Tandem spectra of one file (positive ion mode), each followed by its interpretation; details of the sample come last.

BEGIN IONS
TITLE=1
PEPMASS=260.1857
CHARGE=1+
70.0655 4
71.0494 7 C4H7O+
93.0700 4 C7H9+
95.0855 7 C7H11+
97.0649 5 C6H9O+
99.0441 11 C5H7O2+
99.0806 9 C6H11O+
107.0857 5 C8H11+
109.0650 4
113.0597 5 C6H9O2+
119.0857 4
121.1014 4 C9H13+
123.0807 4 C8H11O+
125.0965 4
127.0754 7 C7H11O2+
133.1014 4
137.0964 30 C9H13O+
147.1171 6 C11H15+
149.0962 10 C10H13O+
165.0912 6 C10H13O2+ loss of C3H13NO2
165.1275 6 C11H17O+ loss of C2H9NO3
167.1068 6 C10H15O2+ loss of C3H11NO2
183.1019 4
189.1278 12 C13H17O+ loss of H9NO3
207.1382 100 C13H19O2+ loss of 2 H2O + NH3
208.1417 14
225.1485 56 C13H21O3+ loss of H2O + NH3
226.1517 6
END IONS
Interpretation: Ion C13H26NO4+, likely [M+NH4]+ of C13H22O4; structure open. (p = 0.97). Retention time: 3.0 min.

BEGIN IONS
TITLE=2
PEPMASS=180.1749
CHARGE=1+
95.0492 5
99.0441 7
107.0856 7 C8H11+ loss of C4H11N
111.9685 4
121.1014 3
123.0442 33
123.0806 6
163.1481 100 C12H19+ loss of NH3
164.1516 14
180.1749 27 C12H22N+ (precursor)
END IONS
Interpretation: Composition C12H22N+; not identified further. Likely class: Organonitrogen compounds. (p = 1.00). Retention time: 3.0 min.

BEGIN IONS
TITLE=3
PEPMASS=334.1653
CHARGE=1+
93.0699 3
97.0648 4
107.0492 26 C7H7O+
124.0759 9
133.0650 54 C9H9O+
134.0684 6
145.0652 9 C10H9O+
150.0916 3
161.0597 6 C10H9O2+
162.0914 4 C10H12NO+
164.0706 5 C9H10NO2+
166.0863 5 C9H12NO2+
180.1020 6 C10H14NO2+
182.0816 6 C9H12NO3+
187.0756 26 C12H11O2+
192.1022 13 C11H14NO2+
193.1057 6
205.0861 12 C12H13O3+
208.0971 29 C11H14NO3+
209.1003 6
210.1126 12 C11H16NO3+
211.1161 4
239.1069 5 C16H15O2+ loss of C2H9NO3
263.1069 15 C18H15O2+ loss of H9NO3
264.1099 3
281.1171 100 C18H17O3+ loss of 2 H2O + NH3
282.1206 20
318.2060 3
END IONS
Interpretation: Composition C18H24NO5+; not identified further. (p = 0.99). Retention time: 3.1 min.

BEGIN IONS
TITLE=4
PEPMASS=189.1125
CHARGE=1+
55.0547 23 C4H7+
67.0546 5 C5H7+
69.0338 7 C4H5O+
69.0702 5 C5H9+
79.0544 9 C6H7+
81.0700 10 C6H9+
83.0493 4
83.0856 32 C6H11+
93.0698 4
97.1012 94 C7H13+ loss of C2H4O4
98.1046 6
99.0440 13 C5H7O2+ loss of C4H10O2
105.9631 5
107.0856 22 C8H11+ loss of CH6O4
109.1013 9 C8H13+ loss of CH4O4
111.0806 8 C7H11O+ loss of C2H6O3
119.0857 5
125.0963 100 C8H13O+ loss of CH2O2 + H2O
126.0997 7
133.1014 7
135.0807 9 C9H11O+ loss of 3 H2O
139.9823 4
143.1071 4
153.0910 6 C9H13O2+ loss of 2 H2O
162.0549 4
167.9772 6
171.1015 13 C9H15O3+ loss of H2O
189.1124 32 C9H17O4+ (precursor)
END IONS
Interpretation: Composition C9H17O4+; not identified further. Likely class: Fatty Acyls. May be an in-source fragment. (p = 1.00). Retention time: 3.1 min.

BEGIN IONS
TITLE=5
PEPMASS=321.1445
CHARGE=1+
70.0654 6 C4H8N+
71.0858 5 C5H11+
97.0649 6 C6H9O+
99.0805 3
108.0808 7 C7H10N+
122.0602 3
124.0760 4
132.0294 5 C4H6NO4+
138.0916 5 C8H12NO+
153.0408 9
164.0707 4 C9H10NO2+
168.1020 11 C9H14NO2+
180.1021 7 C10H14NO2+
229.1333 8 C14H17N2O+ loss of C2H4O4
230.1177 6 C14H16NO2+ loss of C2H5NO3
257.1284 100 C15H17N2O2+ loss of CH2O2 + H2O
258.1125 72 C15H16NO3+ loss of CH5NO2
258.1319 15
259.1159 10
259.1445 7 C15H19N2O2+ loss of CH2O3
275.1489 3
285.1233 14 C16H17N2O3+ loss of 2 H2O
286.1073 14 C16H16NO4+ loss of H2O + NH3
286.1263 3
287.2001 3
303.1339 45 C16H19N2O4+ loss of H2O
304.1180 96 C16H18NO5+ loss of NH3
305.1213 16
END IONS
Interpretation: Composition C16H21N2O5+; not identified further. (p = 1.00). Retention time: 3.1 min.

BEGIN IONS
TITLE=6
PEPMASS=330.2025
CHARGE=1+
70.0655 10 C4H8N+
71.0495 5 C4H7O+
85.0285 4 C4H5O2+
93.0700 7 C7H9+
95.0855 28 C7H11+
99.0441 7 C5H7O2+
107.0857 4 C8H11+
109.1013 11 C8H13+
113.0710 7 C5H9N2O+
115.0867 4 C5H11N2O+
119.0858 16 C9H11+
125.0962 6 C8H13O+
127.0757 5 C7H11O2+
137.0964 22 C9H13O+
142.9483 16
149.0598 4 C9H9O2+
149.0965 5 C10H13O+
155.1068 100 C9H15O2+
156.1102 11
159.0765 16 C6H11N2O3+
167.1068 6 C10H15O2+
208.0968 7
209.1175 5 C12H17O3+
249.1482 8
251.1756 5 C14H23N2O2+ loss of CH5NO3
267.1588 11
295.1656 15 C15H23N2O4+ loss of H2O + NH3
313.1762 14 C15H25N2O5+ loss of NH3
END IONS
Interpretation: Ion C15H28N3O5+, likely [M+H]+ of C15H27N3O5; structure open. Likely class: Carboxylic acids and derivatives. (p = 0.77). Retention time: 3.1 min.
Chance of each structure for C15H27N3O5 [M+H]+: 5-(carbamoylamino)-2-(8-oxononanoylamino)pentanoic acid, CC(=O)CCCCCCC(=O)NC(CCCNC(N)=O)C(=O)O: 44%; other: 56%

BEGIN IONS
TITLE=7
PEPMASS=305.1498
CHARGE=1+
71.0858 4
95.0856 5 C7H11+
108.0808 3
122.0602 6 C7H8NO+
124.0759 7 C7H10NO+
137.0462 10
138.0916 15 C8H12NO+
150.0551 4 C8H8NO2+
164.0705 6 C9H10NO2+
166.0863 14 C9H12NO2+
180.1021 52 C10H14NO2+
181.1054 6
183.1382 4
200.1073 8 C13H14NO+
214.1230 6 C14H16NO+ loss of C2H5NO3
217.1334 4 C13H17N2O+ loss of C3H4O3
242.1174 8 C15H16NO2+ loss of CH5NO2
243.1492 4 C15H19N2O+ loss of CH2O3
245.1283 70 C14H17N2O2+ loss of C2H4O2
245.1642 6
246.1322 12
258.1127 9 C15H16NO3+ loss of CH5NO
259.1152 4
259.1442 6 C15H19N2O2+ loss of CH2O2
286.1435 10
287.1388 100 C16H19N2O3+ loss of H2O
288.1420 20
305.1499 20 C16H21N2O4+ (precursor)
END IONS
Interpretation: Ion C16H21N2O4+, likely [M+H]+ of C16H20N2O4; structure open. (p = 0.94). Retention time: 3.1 min.

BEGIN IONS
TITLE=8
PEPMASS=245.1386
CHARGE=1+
67.0546 8 C5H7+
69.0702 9 C5H9+
79.0545 20 C6H7+
81.0700 21 C6H9+
93.0700 22 C7H9+
95.0856 16 C7H11+
107.0493 10 C7H7O+
107.0855 14 C8H11+
109.0649 22 C7H9O+
111.1169 17 C8H15+
119.0858 18 C9H11+
121.1014 97 C9H13+
122.1050 8
123.0807 10 C8H11O+
124.0872 33
135.1171 28 C10H15+
139.1120 43 C9H15O+
145.1015 16 C11H13+
163.1118 48 C11H15O+ loss of CH6O4
167.1069 11 C10H15O2+ loss of C2H6O3
169.0861 32 C9H13O3+ loss of C3H8O2
173.0964 9 C12H13O+ loss of H8O4
181.1225 17 C11H17O2+ loss of CH2O2 + H2O
185.1175 20 C10H17O3+ loss of C2H4O2
193.1227 8
227.1277 52 C12H19O4+ loss of H2O
229.1431 11
245.1384 100 C12H21O5+ (precursor)
END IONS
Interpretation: Ion C12H21O5+, likely [M+H]+ of C12H20O5; structure open. (p = 0.91). Retention time: 3.1 min.
Chance of each structure for C12H20O5 [M+H]+: Pandangolide 1a, CC1CCCCCC(O)C(=O)C(O)CC(=O)O1: 9%; 6-[5-(carboxymethyl)oxolan-2-yl]hexanoic acid, O=C(O)CCCCCC1CCC(CC(=O)O)O1: 5%; O=C(O)CCCCCCCC1OC(=O)CC1O: 3%; other: 83%

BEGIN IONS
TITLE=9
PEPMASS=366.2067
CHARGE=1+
91.0542 68 C7H7+
91.8880 3
92.0577 6
93.0700 3
95.0492 3 C6H7O+
95.0854 2
96.0809 3 C6H10N+
97.0650 3 C6H9O+
99.0440 3 C5H7O2+
109.0648 2
120.0809 3 C8H10N+
123.0420 3
124.0759 2
137.0600 5 C8H9O2+
153.0408 2
166.0864 6 C9H12NO2+
168.1025 3 C9H14NO2+
174.0919 2
201.1127 5
229.1223 9 C15H17O2+
251.1255 2
259.1330 3 C16H19O3+
274.1441 7 C16H20NO3+ loss of C7H8
304.1183 4
335.0556 2
348.1964 5 C23H26NO2+ loss of H2O
349.1989 5
366.2068 100 C23H28NO3+ (precursor)
END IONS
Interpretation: Ion C23H28NO3+, likely [M+H]+ of C23H27NO3; structure open. Likely class: Piperidines. (p = 0.93). Retention time: 3.1 min.
Chance of each structure for C23H27NO3 [M+H]+: 6-O-Desmethyldonepezil, COc1cc2c(cc1O)C(=O)C(CC1CCN(Cc3ccccc3)CC1)C2: 21%; 5-O-desmethyldonepezil, COc1cc2c(cc1O)CC(CC1CCN(Cc3ccccc3)CC1)C2=O: 18%; other: 61%

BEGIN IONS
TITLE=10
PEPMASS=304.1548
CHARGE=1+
67.0545 4
90.9766 4
91.8892 3
95.0855 7 C7H11+
96.0444 3
107.0856 2
108.0810 3
109.0649 3
109.1013 3
113.0599 3
121.1014 4
124.0759 16 C7H10NO+
138.0917 11 C8H12NO+
151.0756 7 C9H11O2+
166.0863 19 C9H12NO2+
168.1019 5 C9H14NO2+
180.1021 100 C10H14NO2+
181.1057 7
215.1069 13 C14H15O2+ loss of C3H7NO2
241.1222 2
243.1011 3
245.1284 4
245.1645 12
269.1754 3
271.1197 3
286.1436 68 C17H20NO3+ loss of H2O
287.1469 9
304.1544 17 C17H22NO4+ (precursor)
END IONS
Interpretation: Ion C17H22NO4+, likely [M+H]+ of C17H21NO4; structure open. (p = 0.92). Retention time: 3.2 min.
Chance of each structure for C17H21NO4 [M+H]+: Cc1ccc(O)c(O)c1C12CCNC(C)C1(O)C=CC(=O)C2: 8%; nor-6-Oxycodol, COc1ccc2c3c1OC1C(O)CCC4(O)C(C2)NCCC314: 4%; other: 88%

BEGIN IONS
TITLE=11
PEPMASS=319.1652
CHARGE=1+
124.0759 4 C7H10NO+
132.0810 2
148.0759 87 C9H10NO+
149.0791 8
166.0863 100 C9H12NO2+
167.0896 10
176.0707 3
194.0815 48 C10H12NO3+
195.0849 5
231.1491 4
259.1441 3
273.1596 27 C16H21N2O2+ loss of CH2O2
274.1631 5
291.1701 3
301.1545 16 C17H21N2O3+ loss of H2O
302.1579 3
319.1654 4 C17H23N2O4+ (precursor)
END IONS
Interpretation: Ion C17H23N2O4+, likely [M+H]+ of C17H22N2O4; structure open. (p = 0.96). Retention time: 3.2 min.

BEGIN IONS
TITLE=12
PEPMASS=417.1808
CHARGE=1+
86.0964 2
99.0441 2
107.0492 100 C7H7O+
108.0526 8
120.0811 2
130.0654 58 C9H8N+
131.0688 3
146.0605 7 C9H8NO+
163.0753 7 C10H11O2+
166.0865 3
188.0710 73 C11H10NO2+
189.0742 7
200.0709 2
205.0979 3
234.0914 9 C16H12NO+
248.1067 3
294.1124 73 C18H16NO3+
294.1363 46 C18H18N2O2+•
295.1158 17
295.1405 4
311.1388 10 C18H19N2O3+
400.1543 6 C25H22NO4+ loss of NH3
END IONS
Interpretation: Ion C25H25N2O4+, likely [M+H]+ of C25H24N2O4; structure open. (p = 0.97). Retention time: 3.2 min.

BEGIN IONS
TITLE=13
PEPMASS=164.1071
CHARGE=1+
57.0704 2
67.0546 2
72.0447 39 C3H6NO+ loss of C7H8
79.0544 3 C6H7+ loss of C4H7NO
89.0597 2
91.0542 2
93.0700 10 C7H9+ loss of C3H5NO
95.0855 2
105.0337 7 C7H5O+ loss of C3H9N
105.0700 4 C8H9+ loss of C2H5NO
107.0857 3 C8H11+ loss of C2H3NO
109.0650 3 C7H9O+ loss of C3H5N
113.9639 2
119.0494 59 C8H7O+ loss of C2H7N
119.0857 2
120.0528 4
120.0810 21 C8H10N+ loss of C2H4O
121.1014 2 C9H13+ loss of HNCO
123.0444 4
123.0807 3 C8H11O+ loss of C2H3N
124.0871 3
131.0495 2
136.0763 2
137.0965 2
142.9784 2
147.0807 2
147.1170 3
164.1072 100 C10H14NO+ (precursor)
END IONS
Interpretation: Ion C10H14NO+, likely [M+H]+ of C10H13NO; structure open. (p = 0.99). Retention time: 3.2 min.

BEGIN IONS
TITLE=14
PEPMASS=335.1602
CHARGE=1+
210.1127 3
214.1228 2
229.1336 8 C14H17N2O+
243.1127 8 C14H15N2O2+ loss of C3H8O3
257.1284 100 C15H17N2O2+ loss of C2H6O3
258.1320 17
259.1443 7 C15H19N2O2+ loss of C2H4O3
285.1233 62 C16H17N2O3+ loss of CH6O2
286.1268 12
303.1339 81 C16H19N2O4+ loss of CH4O
304.1373 17
END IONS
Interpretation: Ion C17H23N2O5+, likely [M+H]+ of C17H22N2O5; structure open. (p = 0.99). Retention time: 3.2 min.

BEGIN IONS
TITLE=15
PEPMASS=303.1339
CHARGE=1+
124.0759 19 C7H10NO+
132.0294 8 C4H6NO4+
138.0917 5 C8H12NO+
180.1021 69 C10H14NO2+
181.1056 7
207.1017 2
212.1072 5 C14H14NO+ loss of C2H5NO3
214.1229 4 C14H16NO+ loss of C2H3NO3
215.0818 5 C12H11N2O2+ loss of C4H8O2
228.0895 4
229.0974 5 C13H13N2O2+ loss of C3H6O2
229.1335 18 C14H17N2O+ loss of C2H2O3
230.1371 4
240.1020 4
242.1048 3
243.1128 24 C14H15N2O2+ loss of C2H4O2
244.1161 4
256.1905 2
257.1284 100 C15H17N2O2+ loss of CH2O2
258.1127 3
258.1320 18
259.1452 3
285.1234 79 C16H17N2O3+ loss of H2O
286.1268 16
303.1339 17 C16H19N2O4+ (precursor)
END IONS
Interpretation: Composition C16H19N2O4+; not identified further. (p = 0.99). Retention time: 3.3 min.

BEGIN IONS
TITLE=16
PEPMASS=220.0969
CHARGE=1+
162.0915 4 C10H12NO+ loss of C2H2O2
174.0916 100 C11H12NO+ loss of CH2O2
175.0949 12
220.0969 19 C12H14NO3+ (precursor)
END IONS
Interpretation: Composition C12H14NO3+; not identified further. (p = 1.00). Retention time: 3.3 min.

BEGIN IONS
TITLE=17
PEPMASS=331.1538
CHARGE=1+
119.0494 8 C8H7O+
137.0602 37 C8H9O2+
149.0598 21 C9H9O2+
151.0756 100 C9H11O2+
152.0789 10
157.0648 8 C11H9O+
163.0754 20 C10H11O2+
165.0911 6 C10H13O2+
167.1433 10 C11H19O+
189.0914 28 C12H13O2+
195.0812 11 C14H11O+
208.0969 7
209.1052 8
210.1127 7
223.0755 6
227.1068 31 C15H15O2+
228.1105 6
253.0860 7 C16H13O3+ loss of C3H10O2
253.1225 12 C17H17O2+ loss of C2H6O3
255.1015 27 C16H15O3+ loss of C3H8O2
281.1173 6 C18H17O3+ loss of CH6O2
283.1080 9
285.1124 11 C17H17O4+ loss of C2H6O
287.1279 32 C17H19O4+ loss of C2H4O
288.1310 9
291.1338 8
301.1192 6
313.1436 8 C19H21O4+ loss of H2O
END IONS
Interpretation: Composition C19H23O5+; not identified further. (p = 1.00). Retention time: 3.3 min.

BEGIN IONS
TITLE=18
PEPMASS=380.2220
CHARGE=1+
91.0542 60 C7H7+ benzyl/tropylium
92.0575 4
96.0808 1 C6H10N+
120.0810 2 C8H10N+
151.0755 3 C9H11O2+
172.1121 3 C12H14N+
189.0913 1 C12H13O2+
243.1379 8 C16H19O2+
244.1414 2
273.1484 3 C17H21O3+
288.1593 4 C17H22NO3+ loss of C7H8
362.2113 5 C24H28NO2+ loss of H2O
363.2145 2
380.2220 100 C24H30NO3+ (precursor)
END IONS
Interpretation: [M+H]+ of donepezil (C24H29NO3); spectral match. COc1cc2c(cc1OC)C(=O)C(CC1CCN(Cc3ccccc3)CC1)C2. Belongs to Piperidines. Retention time: 3.3 min.

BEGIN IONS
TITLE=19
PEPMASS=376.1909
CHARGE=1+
59.0495 5 C3H7O+
81.0699 6 C6H9+
83.0493 4 C5H7O+
91.0543 30 C7H7+
91.8878 3
93.0699 5 C7H9+
95.0491 4 C6H7O+
97.0648 8 C6H9O+
99.0440 8 C5H7O2+
101.0597 4 C5H9O2+
107.0855 3 C8H11+
109.0649 6 C7H9O+
109.1011 3 C8H13+
121.1013 7 C9H13+
123.0805 7 C8H11O+
125.0964 5 C8H13O+
127.0757 4 C7H11O2+
135.0809 4 C9H11O+
137.0964 4 C9H13O+
147.1171 3 C11H15+
151.0389 6 C8H7O3+
151.0753 5 C9H11O2+
155.1066 5 C9H15O2+
184.0436 3
220.1777 4
252.1231 7
285.1358 15 C17H19NO3+•
376.1906 100 C24H26NO3+ (precursor)
END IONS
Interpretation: Ion formula probably C24H26NO3+. (p = 0.56). Retention time: 3.3 min.

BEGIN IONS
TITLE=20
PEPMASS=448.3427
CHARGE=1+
81.0336 3
81.0702 3
93.0701 2
100.0757 2
110.0714 2
123.1171 3
128.0709 22 C6H10NO2+
129.0547 2
133.1014 3
161.1325 4
176.9124 2
180.1024 2
191.1437 2
193.1222 2
262.1272 2
273.2214 5 C19H29O+
354.1697 2
382.4486 2
385.7920 2
430.3317 100 C27H44NO3+ loss of H2O
431.3351 31
432.3353 3
END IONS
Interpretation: Composition C27H46NO4+; not identified further. Likely class: Steroids and steroid derivatives. (p = 1.00). Retention time: 3.4 min.

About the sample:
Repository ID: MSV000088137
